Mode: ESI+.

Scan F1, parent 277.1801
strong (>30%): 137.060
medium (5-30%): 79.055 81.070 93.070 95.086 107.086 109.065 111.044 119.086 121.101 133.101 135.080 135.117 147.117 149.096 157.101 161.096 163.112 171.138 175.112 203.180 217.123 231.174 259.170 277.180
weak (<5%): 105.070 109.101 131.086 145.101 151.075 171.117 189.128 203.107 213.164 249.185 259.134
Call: The ion is C17H25O3+. Eluted at 524 s.
Peak formulas, by exact mass: 79.055 C6H7+; 81.070 C6H9+; 93.070 C7H9+; 95.086 C7H11+; 105.070 C8H9+; 107.086 C8H11+; 109.065 C7H9O+; 109.101 C8H13+; 111.044 C6H7O2+; 119.086 C9H11+; 121.101 C9H13+; 135.080 C9H11O+; 135.117 C10H15+; 137.060 C8H9O2+; 145.101 C11H13+; 147.117 C11H15+; 149.096 C10H13O+; 151.075 C9H11O2+; 157.101 C12H13+; 161.096 C11H13O+; 163.112 C11H15O+; 171.117 C13H15+; 171.138 C10H19O2+; 175.112 C12H15O+; 189.128 C13H17O+ loss of C4H8O2; 203.107 C13H15O2+ loss of C4H10O; 203.180 C15H23+ loss of C2H2O3; 213.164 C16H21+ loss of CH2O2 + H2O; 217.123 C14H17O2+ loss of C3H8O; 231.174 C16H23O+ loss of CH2O2; 249.185 C16H25O2+ loss of CO; 259.170 C17H23O2+ loss of H2O; 277.180 C17H25O3+ (precursor)

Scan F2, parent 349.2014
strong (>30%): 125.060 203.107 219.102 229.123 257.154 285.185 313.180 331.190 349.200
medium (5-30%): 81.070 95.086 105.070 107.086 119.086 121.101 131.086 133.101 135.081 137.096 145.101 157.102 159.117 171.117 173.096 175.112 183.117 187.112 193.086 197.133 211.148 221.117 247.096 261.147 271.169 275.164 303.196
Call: Ion C20H29O5+, likely [M+H]+ of C20H28O5; structure open. Eluted at 524 s.
Peak formulas, by exact mass: 81.070 C6H9+; 95.086 C7H11+; 105.070 C8H9+; 107.086 C8H11+; 119.086 C9H11+; 121.101 C9H13+; 125.060 C7H9O2+; 131.086 C10H11+; 135.081 C9H11O+; 137.096 C9H13O+; 145.101 C11H13+; 157.102 C12H13+; 159.117 C12H15+; 171.117 C13H15+; 173.096 C12H13O+; 175.112 C12H15O+; 183.117 C14H15+; 187.112 C13H15O+; 193.086 C11H13O3+; 197.133 C15H17+; 203.107 C13H15O2+; 211.148 C16H19+; 219.102 C13H15O3+; 221.117 C13H17O3+; 229.123 C15H17O2+; 247.096 C14H15O4+; 257.154 C17H21O2+ loss of C3H8O3; 271.169 C18H23O2+ loss of C2H6O3; 275.164 C17H23O3+ loss of C3H6O2; 285.185 C19H25O2+ loss of CH2O2 + H2O; 303.196 C19H27O3+ loss of CH2O2; 313.180 C20H25O3+ loss of 2 H2O; 331.190 C20H27O4+ loss of H2O; 349.200 C20H29O5+ (precursor)

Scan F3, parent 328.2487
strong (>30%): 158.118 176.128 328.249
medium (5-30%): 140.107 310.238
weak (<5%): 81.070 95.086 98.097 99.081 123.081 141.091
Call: [M+H]+ of C18H33NO4; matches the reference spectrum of CC(C)CC1NC(=O)CCCCCCCC(C)OC(=O)CC1O. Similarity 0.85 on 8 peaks. Eluted at 527 s.
Peak formulas, by exact mass: 123.081 C8H11O+; 140.107 C8H14NO+; 158.118 C8H16NO2+; 176.128 C8H18NO3+; 310.238 C18H32NO3+ loss of H2O; 328.249 C18H34NO4+ (precursor)

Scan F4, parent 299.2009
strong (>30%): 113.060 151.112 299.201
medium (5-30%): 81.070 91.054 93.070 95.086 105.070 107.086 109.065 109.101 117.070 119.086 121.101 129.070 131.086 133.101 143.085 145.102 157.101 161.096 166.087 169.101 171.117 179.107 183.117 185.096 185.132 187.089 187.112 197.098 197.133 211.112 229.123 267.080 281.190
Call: The ion is C20H27O2+. Eluted at 528 s.
Peak formulas, by exact mass: 81.070 C6H9+; 91.054 C7H7+; 93.070 C7H9+; 95.086 C7H11+; 105.070 C8H9+; 107.086 C8H11+; 109.065 C7H9O+; 109.101 C8H13+; 113.060 C6H9O2+; 117.070 C9H9+; 119.086 C9H11+; 121.101 C9H13+; 129.070 C10H9+; 131.086 C10H11+; 143.085 C11H11+; 145.102 C11H13+; 151.112 C10H15O+; 157.101 C12H13+; 161.096 C11H13O+; 169.101 C13H13+; 171.117 C13H15+; 179.107 C11H15O2+; 183.117 C14H15+; 185.096 C13H13O+; 185.132 C14H17+; 187.112 C13H15O+; 197.133 C15H17+; 211.112 C15H15O+ loss of C5H12O; 229.123 C15H17O2+ loss of C5H10; 281.190 C20H25O+ loss of H2O; 299.201 C20H27O2+ (precursor)

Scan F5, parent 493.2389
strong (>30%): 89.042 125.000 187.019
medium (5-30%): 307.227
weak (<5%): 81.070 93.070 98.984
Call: No confident match or formula. Eluted at 528 s.

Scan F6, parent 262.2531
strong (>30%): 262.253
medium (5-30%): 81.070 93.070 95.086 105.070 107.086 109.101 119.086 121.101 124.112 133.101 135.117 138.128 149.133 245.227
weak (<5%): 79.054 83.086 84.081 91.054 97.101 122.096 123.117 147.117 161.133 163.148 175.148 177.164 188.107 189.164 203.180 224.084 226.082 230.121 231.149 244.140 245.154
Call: The ion is C18H32N+. Eluted at 529 s.
Peak formulas, by exact mass: 79.054 C6H7+; 81.070 C6H9+; 83.086 C6H11+; 84.081 C5H10N+; 91.054 C7H7+; 93.070 C7H9+; 95.086 C7H11+; 97.101 C7H13+; 105.070 C8H9+; 107.086 C8H11+; 109.101 C8H13+; 119.086 C9H11+; 121.101 C9H13+; 123.117 C9H15+; 124.112 C8H14N+; 135.117 C10H15+; 138.128 C9H16N+; 147.117 C11H15+; 149.133 C11H17+; 161.133 C12H17+; 163.148 C12H19+ loss of C6H13N; 175.148 C13H19+ loss of C5H13N; 177.164 C13H21+ loss of C5H11N; 189.164 C14H21+ loss of C4H11N; 245.227 C18H29+ loss of NH3; 262.253 C18H32N+ (precursor)

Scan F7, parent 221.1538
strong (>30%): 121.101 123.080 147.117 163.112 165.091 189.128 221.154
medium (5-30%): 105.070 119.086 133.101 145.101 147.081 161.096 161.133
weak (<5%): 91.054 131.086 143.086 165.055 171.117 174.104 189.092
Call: The ion is C14H21O2+. Eluted at 530 s.
Peak formulas, by exact mass: 105.070 C8H9+; 119.086 C9H11+; 121.101 C9H13+; 123.080 C8H11O+ loss of C6H10O; 131.086 C10H11+ loss of C4H10O2; 143.086 C11H11+ loss of C3H10O2; 145.101 C11H13+ loss of C3H8O2; 147.081 C10H11O+ loss of C4H10O; 147.117 C11H15+ loss of C3H6O2; 161.096 C11H13O+ loss of C3H8O; 161.133 C12H17+ loss of C2H4O2; 163.112 C11H15O+ loss of C3H6O; 165.091 C10H13O2+ loss of C4H8; 171.117 C13H15+ loss of CH6O2; 189.128 C13H17O+ loss of CH4O; 221.154 C14H21O2+ (precursor)

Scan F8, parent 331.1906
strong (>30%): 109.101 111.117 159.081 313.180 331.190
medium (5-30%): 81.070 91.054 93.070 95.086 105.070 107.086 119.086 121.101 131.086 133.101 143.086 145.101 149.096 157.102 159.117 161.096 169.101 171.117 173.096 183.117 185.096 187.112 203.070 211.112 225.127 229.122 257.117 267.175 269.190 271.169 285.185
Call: The ion is C20H27O4+. Eluted at 530 s.
Peak formulas, by exact mass: 81.070 C6H9+; 91.054 C7H7+; 93.070 C7H9+; 95.086 C7H11+; 105.070 C8H9+; 107.086 C8H11+; 109.101 C8H13+; 111.117 C8H15+; 119.086 C9H11+; 121.101 C9H13+; 131.086 C10H11+; 143.086 C11H11+; 145.101 C11H13+; 149.096 C10H13O+; 157.102 C12H13+; 159.081 C11H11O+; 159.117 C12H15+; 161.096 C11H13O+; 169.101 C13H13+; 171.117 C13H15+; 173.096 C12H13O+; 183.117 C14H15+; 185.096 C13H13O+; 187.112 C13H15O+; 203.070 C12H11O3+; 211.112 C15H15O+; 225.127 C16H17O+; 229.122 C15H17O2+; 257.117 C16H17O3+ loss of C4H10O; 267.175 C19H23O+ loss of CH2O2 + H2O; 269.190 C19H25O+ loss of CH2O3; 271.169 C18H23O2+ loss of C2H4O2; 285.185 C19H25O2+ loss of CH2O2; 313.180 C20H25O3+ loss of H2O; 331.190 C20H27O4+ (precursor)

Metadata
Source given for the study: Ocean Environmental Samples
Acquired on: Q Exactive
Study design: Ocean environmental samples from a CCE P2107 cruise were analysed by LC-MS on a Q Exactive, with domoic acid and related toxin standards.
Method: Q Exactive
Setting: ocean, CCE P2107 cruise
Title: 220420 CCEP2107JA EnvMetabOrbi
Repository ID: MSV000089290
